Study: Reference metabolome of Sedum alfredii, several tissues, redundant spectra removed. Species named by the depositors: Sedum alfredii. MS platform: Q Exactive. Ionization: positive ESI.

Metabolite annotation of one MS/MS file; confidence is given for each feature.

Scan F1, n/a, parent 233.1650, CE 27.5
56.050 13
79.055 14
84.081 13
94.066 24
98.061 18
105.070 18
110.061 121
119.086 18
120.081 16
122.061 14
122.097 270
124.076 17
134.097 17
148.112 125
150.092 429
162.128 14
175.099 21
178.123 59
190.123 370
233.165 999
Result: C14H21N2O+; most likely C14H20N2O as [M+H]+. No structure assigned.
Fragment ions: m/z 94.066 C6H8N+ (loss of C8H13NO); m/z 98.061 C5H8NO+ (loss of C9H13N); m/z 105.070 C8H9+ (loss of C6H12N2O); m/z 110.061 C6H8NO+ (loss of C8H13N); m/z 119.086 C9H11+ (loss of C5H10N2O); m/z 122.097 C8H12N+ (loss of C6H9NO); m/z 148.112 C10H14N+ (loss of C4H7NO); m/z 150.092 C9H12NO+ (loss of C5H9N); m/z 178.123 C11H16NO+ (loss of C3H5N); m/z 190.123 C12H16NO+ (loss of C2H5N); m/z 233.165 precursor

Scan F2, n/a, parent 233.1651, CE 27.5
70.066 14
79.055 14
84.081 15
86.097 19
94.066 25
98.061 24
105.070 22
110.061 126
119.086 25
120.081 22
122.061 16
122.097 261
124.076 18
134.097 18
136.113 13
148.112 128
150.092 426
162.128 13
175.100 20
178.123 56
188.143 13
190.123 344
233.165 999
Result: C14H21N2O+; most likely C14H20N2O as [M+H]+. No structure assigned.
Fragment ions: m/z 86.097 C5H12N+ (loss of C9H9NO); m/z 94.066 C6H8N+ (loss of C8H13NO); m/z 98.061 C5H8NO+ (loss of C9H13N); m/z 105.070 C8H9+ (loss of C6H12N2O); m/z 110.061 C6H8NO+ (loss of C8H13N); m/z 119.086 C9H11+ (loss of C5H10N2O); m/z 120.081 C8H10N+ (loss of C6H11NO); m/z 122.097 C8H12N+ (loss of C6H9NO); m/z 124.076 C7H10NO+ (loss of C7H11N); m/z 134.097 C9H12N+ (loss of C5H9NO); m/z 148.112 C10H14N+ (loss of C4H7NO); m/z 150.092 C9H12NO+ (loss of C5H9N); m/z 178.123 C11H16NO+ (loss of C3H5N); m/z 190.123 C12H16NO+ (loss of C2H5N); m/z 233.165 precursor

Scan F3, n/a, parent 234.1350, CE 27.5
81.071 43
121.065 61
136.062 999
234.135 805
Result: C11H16N5O+; most likely C11H15N5O as [M+H]+. No structure assigned. Likely class: Imidazopyrimidines.
Fragment ions: m/z 81.071 C6H9+ (loss of C5H7N5O); m/z 121.065 C8H9O+ (loss of C3H7N5); m/z 136.062 C5H6N5+ (loss of C6H10O); m/z 234.135 precursor
Ranked candidates for C11H15N5O [M+H]+: 9-(5-ethyloxolan-2-yl)purin-6-amine, CCC1CCC(n2cnc3c(N)ncnc32)O1: 0.04; 9-[(2R,4S,5R)-4,5-dimethyloxolan-2-yl]purin-6-amine, CC1CC(n2cnc3c(N)ncnc32)OC1C: 0.04; 9-[(5R)-3,5-dimethyloxolan-2-yl]purin-6-amine, CC1CC(C)C(n2cnc3c(N)ncnc32)O1: 0.03; not listed: 0.89

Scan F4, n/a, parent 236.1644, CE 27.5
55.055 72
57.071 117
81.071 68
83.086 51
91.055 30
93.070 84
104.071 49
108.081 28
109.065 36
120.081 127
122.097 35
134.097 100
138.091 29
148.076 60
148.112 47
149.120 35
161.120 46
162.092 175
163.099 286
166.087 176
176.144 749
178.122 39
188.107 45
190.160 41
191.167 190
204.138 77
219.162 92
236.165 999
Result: C14H22NO2+; most likely C14H21NO2 as [M+H]+. No structure assigned.
Fragment ions: m/z 55.055 C4H7+ (loss of C10H15NO2); m/z 57.071 C4H9+ (loss of C10H13NO2); m/z 81.071 C6H9+ (loss of C8H13NO2); m/z 83.086 C6H11+ (loss of C8H11NO2); m/z 91.055 C7H7+ (loss of C7H15NO2); m/z 93.070 C7H9+ (loss of C7H13NO2); m/z 104.071 C4H10NO2+ (loss of C10H12); m/z 109.065 C7H9O+ (loss of C7H13NO); m/z 120.081 C8H10N+ (loss of C6H12O2); m/z 122.097 C8H12N+ (loss of C6H10O2); m/z 134.097 C9H12N+ (loss of C5H10O2); m/z 148.076 C9H10NO+ (loss of C5H12O); m/z 148.112 C10H14N+ (loss of C4H8O2); m/z 162.092 C10H12NO+ (loss of C4H10O); m/z 163.099 C10H13NO+•; m/z 166.087 C9H12NO2+ (loss of C5H10); m/z 176.144 C12H18N+ (loss of C2H4O2); m/z 178.122 C11H16NO+ (loss of C3H6O); m/z 188.107 C12H14NO+ (loss of C2H8O); m/z 190.160 C13H20N+ (loss of CH2O2); m/z 191.167 C13H21N+•; m/z 204.138 C13H18NO+ (loss of CH4O); m/z 219.162 C14H21NO+•; m/z 236.165 precursor

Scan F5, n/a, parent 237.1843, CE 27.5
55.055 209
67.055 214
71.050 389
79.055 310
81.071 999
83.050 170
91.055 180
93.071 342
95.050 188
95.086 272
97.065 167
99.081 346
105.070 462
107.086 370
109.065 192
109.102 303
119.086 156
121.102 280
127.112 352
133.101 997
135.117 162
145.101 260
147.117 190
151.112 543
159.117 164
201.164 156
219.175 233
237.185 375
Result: The ion is C15H25O2+.
Fragment ions: m/z 55.055 C4H7+ (loss of C11H18O2); m/z 67.055 C5H7+ (loss of C10H18O2); m/z 71.050 C4H7O+ (loss of C11H18O); m/z 79.055 C6H7+ (loss of C9H18O2); m/z 81.071 C6H9+ (loss of C9H16O2); m/z 83.050 C5H7O+ (loss of C10H18O); m/z 91.055 C7H7+ (loss of C8H18O2); m/z 93.071 C7H9+ (loss of C8H16O2); m/z 95.050 C6H7O+ (loss of C9H18O); m/z 95.086 C7H11+ (loss of C8H14O2); m/z 97.065 C6H9O+ (loss of C9H16O); m/z 99.081 C6H11O+ (loss of C9H14O); m/z 105.070 C8H9+ (loss of C7H16O2); m/z 107.086 C8H11+ (loss of C7H14O2); m/z 109.065 C7H9O+ (loss of C8H16O); m/z 109.102 C8H13+ (loss of C7H12O2); m/z 119.086 C9H11+ (loss of C6H14O2); m/z 121.102 C9H13+ (loss of C6H12O2); m/z 127.112 C8H15O+ (loss of C7H10O); m/z 133.101 C10H13+ (loss of C5H12O2); m/z 135.117 C10H15+ (loss of C5H10O2); m/z 147.117 C11H15+ (loss of C4H10O2); m/z 151.112 C10H15O+ (loss of C5H10O); m/z 159.117 C12H15+ (loss of C3H10O2); m/z 201.164 C15H21+ (loss of 2 H2O); m/z 219.175 C15H23O+ (loss of H2O); m/z 237.185 precursor

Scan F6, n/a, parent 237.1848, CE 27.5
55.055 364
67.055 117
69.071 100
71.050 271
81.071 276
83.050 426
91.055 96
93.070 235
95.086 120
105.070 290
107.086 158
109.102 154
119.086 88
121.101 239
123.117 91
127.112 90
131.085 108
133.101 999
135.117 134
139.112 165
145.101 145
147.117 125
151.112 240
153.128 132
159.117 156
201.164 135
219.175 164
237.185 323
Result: The ion is C15H25O2+.
Fragment ions: m/z 55.055 C4H7+ (loss of C11H18O2); m/z 67.055 C5H7+ (loss of C10H18O2); m/z 69.071 C5H9+ (loss of C10H16O2); m/z 71.050 C4H7O+ (loss of C11H18O); m/z 81.071 C6H9+ (loss of C9H16O2); m/z 83.050 C5H7O+ (loss of C10H18O); m/z 91.055 C7H7+ (loss of C8H18O2); m/z 93.070 C7H9+ (loss of C8H16O2); m/z 95.086 C7H11+ (loss of C8H14O2); m/z 105.070 C8H9+ (loss of C7H16O2); m/z 107.086 C8H11+ (loss of C7H14O2); m/z 109.102 C8H13+ (loss of C7H12O2); m/z 119.086 C9H11+ (loss of C6H14O2); m/z 121.101 C9H13+ (loss of C6H12O2); m/z 123.117 C9H15+ (loss of C6H10O2); m/z 127.112 C8H15O+ (loss of C7H10O); m/z 133.101 C10H13+ (loss of C5H12O2); m/z 135.117 C10H15+ (loss of C5H10O2); m/z 139.112 C9H15O+ (loss of C6H10O); m/z 147.117 C11H15+ (loss of C4H10O2); m/z 151.112 C10H15O+ (loss of C5H10O); m/z 153.128 C10H17O+ (loss of C5H8O); m/z 159.117 C12H15+ (loss of C3H10O2); m/z 201.164 C15H21+ (loss of 2 H2O); m/z 219.175 C15H23O+ (loss of H2O); m/z 237.185 precursor

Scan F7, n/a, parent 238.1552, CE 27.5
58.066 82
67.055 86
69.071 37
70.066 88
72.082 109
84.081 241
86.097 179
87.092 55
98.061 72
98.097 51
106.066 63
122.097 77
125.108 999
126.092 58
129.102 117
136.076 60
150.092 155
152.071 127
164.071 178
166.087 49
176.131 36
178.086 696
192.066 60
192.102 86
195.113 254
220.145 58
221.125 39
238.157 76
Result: Tentative composition C12H20N3O2+.
Fragment ions: m/z 58.066 C3H8N+ (loss of C9H12N2O2); m/z 67.055 C5H7+ (loss of C7H13N3O2); m/z 70.066 C4H8N+ (loss of C8H12N2O2); m/z 72.082 C4H10N+ (loss of C8H10N2O2); m/z 84.081 C5H10N+ (loss of C7H10N2O2); m/z 86.097 C5H12N+ (loss of C7H8N2O2); m/z 87.092 C4H11N2+ (loss of C8H9NO2); m/z 98.061 C5H8NO+ (loss of C7H12N2O); m/z 98.097 C6H12N+ (loss of C6H8N2O2); m/z 106.066 C7H8N+ (loss of C5H12N2O2); m/z 122.097 C8H12N+ (loss of C4H8N2O2); m/z 125.108 C7H13N2+ (loss of C5H7NO2); m/z 126.092 C7H12NO+ (loss of C5H8N2O); m/z 129.102 C6H13N2O+ (loss of C6H7NO); m/z 136.076 C8H10NO+ (loss of C4H10N2O); m/z 150.092 C9H12NO+ (loss of C3H8N2O); m/z 152.071 C8H10NO2+ (loss of C4H10N2); m/z 164.071 C9H10NO2+ (loss of C3H10N2); m/z 166.087 C9H12NO2+ (loss of C3H8N2); m/z 178.086 C10H12NO2+ (loss of C2H8N2); m/z 192.102 C11H14NO2+ (loss of CH6N2); m/z 195.113 C10H15N2O2+ (loss of C2H5N); m/z 220.145 C12H18N3O+ (loss of H2O); m/z 238.157 precursor

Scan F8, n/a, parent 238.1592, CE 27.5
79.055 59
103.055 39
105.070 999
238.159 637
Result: The ion is C17H20N+.
Fragment ions: m/z 79.055 C6H7+ (loss of C11H13N); m/z 105.070 C8H9+ (loss of C9H11N); m/z 238.159 precursor

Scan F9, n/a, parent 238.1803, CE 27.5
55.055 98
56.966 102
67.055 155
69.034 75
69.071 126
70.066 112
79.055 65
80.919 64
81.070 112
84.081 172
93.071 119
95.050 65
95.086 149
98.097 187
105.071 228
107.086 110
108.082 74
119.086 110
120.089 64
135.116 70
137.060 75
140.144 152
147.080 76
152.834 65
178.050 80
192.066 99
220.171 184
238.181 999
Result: The ion is C14H24NO2+.
Fragment ions: m/z 55.055 C4H7+ (loss of C10H17NO2); m/z 67.055 C5H7+ (loss of C9H17NO2); m/z 69.034 C4H5O+ (loss of C10H19NO); m/z 69.071 C5H9+ (loss of C9H15NO2); m/z 70.066 C4H8N+ (loss of C10H16O2); m/z 79.055 C6H7+ (loss of C8H17NO2); m/z 81.070 C6H9+ (loss of C8H15NO2); m/z 84.081 C5H10N+ (loss of C9H14O2); m/z 93.071 C7H9+ (loss of C7H15NO2); m/z 95.050 C6H7O+ (loss of C8H17NO); m/z 95.086 C7H11+ (loss of C7H13NO2); m/z 98.097 C6H12N+ (loss of C8H12O2); m/z 105.071 C8H9+ (loss of C6H15NO2); m/z 107.086 C8H11+ (loss of C6H13NO2); m/z 108.082 C7H10N+ (loss of C7H14O2); m/z 119.086 C9H11+ (loss of C5H13NO2); m/z 137.060 C8H9O2+ (loss of C6H15N); m/z 140.144 C9H18N+ (loss of C5H6O2); m/z 220.171 C14H22NO+ (loss of H2O); m/z 238.181 precursor

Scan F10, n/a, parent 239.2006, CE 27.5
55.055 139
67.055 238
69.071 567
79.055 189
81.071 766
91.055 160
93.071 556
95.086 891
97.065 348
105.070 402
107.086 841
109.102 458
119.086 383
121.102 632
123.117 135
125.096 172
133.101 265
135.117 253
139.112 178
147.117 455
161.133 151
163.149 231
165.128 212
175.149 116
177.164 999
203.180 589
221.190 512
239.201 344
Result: The ion is C15H27O2+.
Fragment ions: m/z 55.055 C4H7+ (loss of C11H20O2); m/z 67.055 C5H7+ (loss of C10H20O2); m/z 69.071 C5H9+ (loss of C10H18O2); m/z 79.055 C6H7+ (loss of C9H20O2); m/z 81.071 C6H9+ (loss of C9H18O2); m/z 91.055 C7H7+ (loss of C8H20O2); m/z 93.071 C7H9+ (loss of C8H18O2); m/z 95.086 C7H11+ (loss of C8H16O2); m/z 97.065 C6H9O+ (loss of C9H18O); m/z 105.070 C8H9+ (loss of C7H18O2); m/z 107.086 C8H11+ (loss of C7H16O2); m/z 109.102 C8H13+ (loss of C7H14O2); m/z 119.086 C9H11+ (loss of C6H16O2); m/z 121.102 C9H13+ (loss of C6H14O2); m/z 123.117 C9H15+ (loss of C6H12O2); m/z 125.096 C8H13O+ (loss of C7H14O); m/z 135.117 C10H15+ (loss of C5H12O2); m/z 139.112 C9H15O+ (loss of C6H12O); m/z 161.133 C12H17+ (loss of C3H10O2); m/z 163.149 C12H19+ (loss of C3H8O2); m/z 165.128 C11H17O+ (loss of C4H10O); m/z 175.149 C13H19+ (loss of C2H8O2); m/z 177.164 C13H21+ (loss of C2H6O2); m/z 203.180 C15H23+ (loss of 2 H2O); m/z 221.190 C15H25O+ (loss of H2O); m/z 239.201 precursor

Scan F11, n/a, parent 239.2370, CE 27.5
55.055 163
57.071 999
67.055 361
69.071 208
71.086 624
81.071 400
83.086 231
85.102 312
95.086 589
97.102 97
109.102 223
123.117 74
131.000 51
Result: The ion is C16H31O+.
Fragment ions: m/z 55.055 C4H7+ (loss of C12H24O); m/z 57.071 C4H9+ (loss of C12H22O); m/z 67.055 C5H7+ (loss of C11H24O); m/z 69.071 C5H9+ (loss of C11H22O); m/z 71.086 C5H11+ (loss of C11H20O); m/z 81.071 C6H9+ (loss of C10H22O); m/z 83.086 C6H11+ (loss of C10H20O); m/z 85.102 C6H13+ (loss of C10H18O); m/z 95.086 C7H11+ (loss of C9H20O); m/z 97.102 C7H13+ (loss of C9H18O); m/z 109.102 C8H13+ (loss of C8H18O); m/z 123.117 C9H15+ (loss of C7H16O)

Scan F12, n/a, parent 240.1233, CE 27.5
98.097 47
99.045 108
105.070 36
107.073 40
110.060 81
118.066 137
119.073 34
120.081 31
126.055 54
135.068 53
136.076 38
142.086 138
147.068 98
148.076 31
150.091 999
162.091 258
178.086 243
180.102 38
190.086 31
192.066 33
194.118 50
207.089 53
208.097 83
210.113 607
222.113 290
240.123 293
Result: C12H18NO4+; most likely C12H17NO4 as [M+H]+. No structure assigned.
Fragment ions: m/z 98.097 C6H12N+ (loss of C6H6O4); m/z 99.045 C5H7O2+ (loss of C7H11NO2); m/z 110.060 C6H8NO+ (loss of C6H10O3); m/z 118.066 C8H8N+ (loss of C4H10O4); m/z 126.055 C6H8NO2+ (loss of C6H10O2); m/z 142.086 C7H12NO2+ (loss of C5H6O2); m/z 150.091 C9H12NO+ (loss of C3H6O3); m/z 162.091 C10H12NO+ (loss of C2H6O3); m/z 178.086 C10H12NO2+ (loss of C2H6O2); m/z 194.118 C11H16NO2+ (loss of CH2O2); m/z 208.097 C11H14NO3+ (loss of CH4O); m/z 210.113 C11H16NO3+ (loss of CH2O); m/z 222.113 C12H16NO3+ (loss of H2O); m/z 240.123 precursor

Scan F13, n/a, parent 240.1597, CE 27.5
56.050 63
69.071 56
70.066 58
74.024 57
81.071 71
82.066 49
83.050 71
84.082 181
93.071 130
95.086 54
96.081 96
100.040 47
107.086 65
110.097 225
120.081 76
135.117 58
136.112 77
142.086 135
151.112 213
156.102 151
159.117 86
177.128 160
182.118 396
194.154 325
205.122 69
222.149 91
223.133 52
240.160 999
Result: C13H22NO3+; most likely C13H21NO3 as [M+H]+. No structure assigned.
Fragment ions: m/z 56.050 C3H6N+ (loss of C10H16O3); m/z 69.071 C5H9+ (loss of C8H13NO3); m/z 70.066 C4H8N+ (loss of C9H14O3); m/z 74.024 C2H4NO2+ (loss of C11H18O); m/z 81.071 C6H9+ (loss of C7H13NO3); m/z 82.066 C5H8N+ (loss of C8H14O3); m/z 83.050 C5H7O+ (loss of C8H15NO2); m/z 84.082 C5H10N+ (loss of C8H12O3); m/z 93.071 C7H9+ (loss of C6H13NO3); m/z 95.086 C7H11+ (loss of C6H11NO3); m/z 96.081 C6H10N+ (loss of C7H12O3); m/z 100.040 C4H6NO2+ (loss of C9H16O); m/z 107.086 C8H11+ (loss of C5H11NO3); m/z 110.097 C7H12N+ (loss of C6H10O3); m/z 120.081 C8H10N+ (loss of C5H12O3); m/z 135.117 C10H15+ (loss of C3H7NO3); m/z 136.112 C9H14N+ (loss of C4H8O3); m/z 142.086 C7H12NO2+ (loss of C6H10O); m/z 151.112 C10H15O+ (loss of C3H7NO2); m/z 156.102 C8H14NO2+ (loss of C5H8O); m/z 159.117 C12H15+ (loss of CH7NO3); m/z 177.128 C12H17O+ (loss of CH5NO2); m/z 182.118 C10H16NO2+ (loss of C3H6O); m/z 194.154 C12H20NO+ (loss of CH2O2); m/z 205.122 C13H17O2+ (loss of H2O + NH3); m/z 223.133 C13H19O3+ (loss of NH3); m/z 240.160 precursor

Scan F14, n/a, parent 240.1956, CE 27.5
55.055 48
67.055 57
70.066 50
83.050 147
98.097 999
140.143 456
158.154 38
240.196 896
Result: C14H26NO2+; most likely C14H25NO2 as [M+H]+. No structure assigned.
Fragment ions: m/z 55.055 C4H7+ (loss of C10H19NO2); m/z 67.055 C5H7+ (loss of C9H19NO2); m/z 70.066 C4H8N+ (loss of C10H18O2); m/z 83.050 C5H7O+ (loss of C9H19NO); m/z 98.097 C6H12N+ (loss of C8H14O2); m/z 140.143 C9H18N+ (loss of C5H8O2); m/z 240.196 precursor
Ranked candidates for C14H25NO2 [M+H]+: CC=C(C)C(=O)OC(C)CC1CCCCN1C (in silico): 0.13; not listed: 0.87

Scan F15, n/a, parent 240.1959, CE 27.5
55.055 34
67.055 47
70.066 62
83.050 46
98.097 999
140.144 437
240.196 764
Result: C14H26NO2+; most likely C14H25NO2 as [M+H]+. No structure assigned.
Fragment ions: m/z 67.055 C5H7+ (loss of C9H19NO2); m/z 70.066 C4H8N+ (loss of C10H18O2); m/z 83.050 C5H7O+ (loss of C9H19NO); m/z 98.097 C6H12N+ (loss of C8H14O2); m/z 140.144 C9H18N+ (loss of C5H8O2); m/z 240.196 precursor
Ranked candidates for C14H25NO2 [M+H]+: CC=C(C)C(=O)OC(C)CC1CCCCN1C (in silico): 0.13; not listed: 0.87

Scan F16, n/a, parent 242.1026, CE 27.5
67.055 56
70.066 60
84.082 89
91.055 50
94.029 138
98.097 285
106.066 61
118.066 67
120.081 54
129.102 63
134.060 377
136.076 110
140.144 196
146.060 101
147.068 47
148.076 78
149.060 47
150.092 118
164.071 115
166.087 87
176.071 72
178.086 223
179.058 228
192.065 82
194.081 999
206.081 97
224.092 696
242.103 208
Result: C11H16NO5+; most likely C11H15NO5 as [M+H]+. No structure assigned.
Fragment ions: m/z 67.055 C5H7+ (loss of C6H9NO5); m/z 70.066 C4H8N+ (loss of C7H8O5); m/z 84.082 C5H10N+ (loss of C6H6O5); m/z 91.055 C7H7+ (loss of C4H9NO5); m/z 94.029 C5H4NO+ (loss of C6H12O4); m/z 98.097 C6H12N+ (loss of C5H4O5); m/z 106.066 C7H8N+ (loss of C4H8O5); m/z 118.066 C8H8N+ (loss of C3H8O5); m/z 120.081 C8H10N+ (loss of C3H6O5); m/z 134.060 C8H8NO+ (loss of C3H8O4); m/z 136.076 C8H10NO+ (loss of C3H6O4); m/z 146.060 C9H8NO+ (loss of C2H8O4); m/z 148.076 C9H10NO+ (loss of C2H6O4); m/z 149.060 C9H9O2+ (loss of C2H7NO3); m/z 150.092 C9H12NO+ (loss of C2H4O4); m/z 164.071 C9H10NO2+ (loss of C2H6O3); m/z 166.087 C9H12NO2+ (loss of C2H4O3); m/z 176.071 C10H10NO2+ (loss of CH6O3); m/z 178.086 C10H12NO2+ (loss of CH2O2 + H2O); m/z 179.058 C9H9NO3+•; m/z 192.065 C10H10NO3+ (loss of CH6O2); m/z 194.081 C10H12NO3+ (loss of CH4O2); m/z 206.081 C11H12NO3+ (loss of 2 H2O); m/z 224.092 C11H14NO4+ (loss of H2O); m/z 242.103 precursor

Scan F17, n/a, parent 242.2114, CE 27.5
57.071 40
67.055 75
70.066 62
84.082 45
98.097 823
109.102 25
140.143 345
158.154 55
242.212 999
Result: C14H28NO2+; most likely C14H27NO2 as [M+H]+. No structure assigned.
Fragment ions: m/z 57.071 C4H9+ (loss of C10H19NO2); m/z 67.055 C5H7+ (loss of C9H21NO2); m/z 70.066 C4H8N+ (loss of C10H20O2); m/z 84.082 C5H10N+ (loss of C9H18O2); m/z 98.097 C6H12N+ (loss of C8H16O2); m/z 140.143 C9H18N+ (loss of C5H10O2); m/z 158.154 C9H20NO+ (loss of C5H8O); m/z 242.212 precursor

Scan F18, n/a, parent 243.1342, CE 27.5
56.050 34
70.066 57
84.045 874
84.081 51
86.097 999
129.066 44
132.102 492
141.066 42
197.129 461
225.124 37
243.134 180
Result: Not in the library, but it fragments like Pyroglutamylvaline (CC(C)C(NC(=O)C1CCC(=O)N1)C(=O)O) offset by +14.0157 = +CH2. Ion C11H19N2O4+, neutral C11H18N2O4. Most simply one more CH2 (methylated form or homolog), position undetermined. The scaffold is a hypothesis.
Fragment ions: m/z 56.050 C3H6N+ (loss of C8H13NO4); m/z 70.066 C4H8N+ (loss of C7H11NO4); m/z 84.045 C4H6NO+ (loss of C7H13NO3); m/z 84.081 C5H10N+ (loss of C6H9NO4); m/z 86.097 C5H12N+ (loss of C6H7NO4); m/z 129.066 C5H9N2O2+ (loss of C6H10O2); m/z 132.102 C6H14NO2+ (loss of C5H5NO2); m/z 197.129 C10H17N2O2+ (loss of CH2O2); m/z 225.124 C11H17N2O3+ (loss of H2O); m/z 243.134 precursor

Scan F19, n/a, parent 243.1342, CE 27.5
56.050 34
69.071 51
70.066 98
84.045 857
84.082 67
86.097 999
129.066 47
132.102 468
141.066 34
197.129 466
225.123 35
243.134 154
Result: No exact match. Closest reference: Pyroglutamylvaline, CC(C)C(NC(=O)C1CCC(=O)N1)C(=O)O ([M+H]+ 229.1183), shifted by +14.0157 (+CH2). Ion C11H19N2O4+, neutral C11H18N2O4. Most simply one more CH2 (methylated form or homolog), position undetermined. The scaffold is a hypothesis.
Fragment ions: m/z 56.050 C3H6N+ (loss of C8H13NO4); m/z 69.071 C5H9+ (loss of C6H10N2O4); m/z 70.066 C4H8N+ (loss of C7H11NO4); m/z 84.045 C4H6NO+ (loss of C7H13NO3); m/z 84.082 C5H10N+ (loss of C6H9NO4); m/z 86.097 C5H12N+ (loss of C6H7NO4); m/z 129.066 C5H9N2O2+ (loss of C6H10O2); m/z 132.102 C6H14NO2+ (loss of C5H5NO2); m/z 197.129 C10H17N2O2+ (loss of CH2O2); m/z 225.123 C11H17N2O3+ (loss of H2O); m/z 243.134 precursor

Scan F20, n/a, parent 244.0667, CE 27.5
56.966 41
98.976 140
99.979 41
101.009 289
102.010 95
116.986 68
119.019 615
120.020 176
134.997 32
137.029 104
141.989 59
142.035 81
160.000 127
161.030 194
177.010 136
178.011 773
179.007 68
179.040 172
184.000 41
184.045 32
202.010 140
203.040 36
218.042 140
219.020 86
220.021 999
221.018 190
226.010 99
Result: Not annotated.

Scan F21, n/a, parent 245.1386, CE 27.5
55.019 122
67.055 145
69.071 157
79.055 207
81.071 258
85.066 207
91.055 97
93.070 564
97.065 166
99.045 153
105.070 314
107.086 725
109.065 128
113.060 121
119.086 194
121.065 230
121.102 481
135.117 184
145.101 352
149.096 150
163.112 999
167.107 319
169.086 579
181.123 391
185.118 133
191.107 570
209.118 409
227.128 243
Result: C12H21O5+; most likely C12H20O5 as [M+H]+. No structure assigned.
Fragment ions: m/z 55.019 C3H3O+ (loss of C9H18O4); m/z 67.055 C5H7+ (loss of C7H14O5); m/z 69.071 C5H9+ (loss of C7H12O5); m/z 79.055 C6H7+ (loss of C6H14O5); m/z 81.071 C6H9+ (loss of C6H12O5); m/z 85.066 C5H9O+ (loss of C7H12O4); m/z 91.055 C7H7+ (loss of C5H14O5); m/z 93.070 C7H9+ (loss of C5H12O5); m/z 97.065 C6H9O+ (loss of C6H12O4); m/z 99.045 C5H7O2+ (loss of C7H14O3); m/z 105.070 C8H9+ (loss of C4H12O5); m/z 107.086 C8H11+ (loss of C4H10O5); m/z 109.065 C7H9O+ (loss of C5H12O4); m/z 113.060 C6H9O2+ (loss of C6H12O3); m/z 119.086 C9H11+ (loss of C3H10O5); m/z 121.065 C8H9O+ (loss of C4H12O4); m/z 121.102 C9H13+ (loss of C3H8O5); m/z 135.117 C10H15+ (loss of C2H6O5); m/z 145.101 C11H13+ (loss of CH8O5); m/z 149.096 C10H13O+ (loss of C2H8O4); m/z 163.112 C11H15O+ (loss of CH6O4); m/z 167.107 C10H15O2+ (loss of C2H6O3); m/z 169.086 C9H13O3+ (loss of C3H8O2); m/z 181.123 C11H17O2+ (loss of CH2O2 + H2O); m/z 185.118 C10H17O3+ (loss of C2H4O2); m/z 191.107 C12H15O2+ (loss of 3 H2O); m/z 209.118 C12H17O3+ (loss of 2 H2O); m/z 227.128 C12H19O4+ (loss of H2O)

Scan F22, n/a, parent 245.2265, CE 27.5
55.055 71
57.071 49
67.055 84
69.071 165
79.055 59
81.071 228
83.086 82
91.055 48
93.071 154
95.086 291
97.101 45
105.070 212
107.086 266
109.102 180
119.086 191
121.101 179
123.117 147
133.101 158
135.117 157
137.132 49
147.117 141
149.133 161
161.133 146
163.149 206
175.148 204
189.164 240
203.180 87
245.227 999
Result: The ion is C18H29+.
Fragment ions: m/z 55.055 C4H7+ (loss of C14H22); m/z 57.071 C4H9+ (loss of C14H20); m/z 67.055 C5H7+ (loss of C13H22); m/z 69.071 C5H9+ (loss of C13H20); m/z 79.055 C6H7+ (loss of C12H22); m/z 81.071 C6H9+ (loss of C12H20); m/z 83.086 C6H11+ (loss of C12H18); m/z 91.055 C7H7+ (loss of C11H22); m/z 93.071 C7H9+ (loss of C11H20); m/z 95.086 C7H11+ (loss of C11H18); m/z 97.101 C7H13+ (loss of C11H16); m/z 105.070 C8H9+ (loss of C10H20); m/z 107.086 C8H11+ (loss of C10H18); m/z 109.102 C8H13+ (loss of C10H16); m/z 119.086 C9H11+ (loss of C9H18); m/z 121.101 C9H13+ (loss of C9H16); m/z 123.117 C9H15+ (loss of C9H14); m/z 133.101 C10H13+ (loss of C8H16); m/z 135.117 C10H15+ (loss of C8H14); m/z 137.132 C10H17+ (loss of C8H12); m/z 147.117 C11H15+ (loss of C7H14); m/z 149.133 C11H17+ (loss of C7H12); m/z 161.133 C12H17+ (loss of C6H12); m/z 163.149 C12H19+ (loss of C6H10); m/z 175.148 C13H19+ (loss of C5H10); m/z 189.164 C14H21+ (loss of C4H8); m/z 203.180 C15H23+ (loss of C3H6); m/z 245.227 precursor
